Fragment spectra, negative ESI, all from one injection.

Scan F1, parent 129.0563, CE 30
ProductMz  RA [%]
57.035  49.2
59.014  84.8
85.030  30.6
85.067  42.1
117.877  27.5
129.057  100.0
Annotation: The ion is C6H9O3-. Estimated probability 1.00. Retention 0.4 min.
Annotated peaks: 57.035: C3H5O-; 59.014: C2H3O2-; 85.030: C4H5O2-; 85.067: C5H9O-; 129.057: C6H9O3- precursor

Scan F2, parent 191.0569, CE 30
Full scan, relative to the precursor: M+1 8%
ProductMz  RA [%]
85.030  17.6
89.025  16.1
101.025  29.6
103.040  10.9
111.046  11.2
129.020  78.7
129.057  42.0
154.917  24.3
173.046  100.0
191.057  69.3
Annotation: The ion is C7H11O6-. Estimated probability 1.00. Retention 0.7 min.
Annotated peaks: 85.030: C4H5O2-; 89.025: C3H5O3-; 101.025: C4H5O3-; 103.040: C4H7O3-; 111.046: C6H7O2-; 129.020: C5H5O4-; 129.057: C6H9O3-; 173.046: C7H9O5-; 191.057: C7H11O6- precursor

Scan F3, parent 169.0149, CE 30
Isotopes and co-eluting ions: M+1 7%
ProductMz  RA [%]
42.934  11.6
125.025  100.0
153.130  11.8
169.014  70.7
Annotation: Likely formula C7H6O5 ([M-H]-, ion C7H5O5-). Estimated probability 0.99. Retention 0.3 min.
Chance of each structure for C7H6O5 [M-H]-: 3,4-dihydroxy-5-oxocyclohexa-1,3-diene-1-carboxylic acid, O=C(O)C1=CC(O)=C(O)C(=O)C1, p=0.11; Phloroglucinol carboxylic acid, O=C(O)c1c(O)cc(O)cc1O, p=0.04; something else, p=0.85
Annotated peaks: 125.025: C6H5O3-; 169.014: C7H5O5- precursor

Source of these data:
Instrument: Thermo Orbitrap Exploris 120
This injection: strain: isolate A40; group: psychrophile; material: sterilized milk culture; method: negative ion mode; treatment: psychrophilic isolate inoculated, 6.5 C for 10 days; chromatography: Reversed phase; ACQUITY UPLC HSS T3 (150 x 2.1mm,1.8um)
Project: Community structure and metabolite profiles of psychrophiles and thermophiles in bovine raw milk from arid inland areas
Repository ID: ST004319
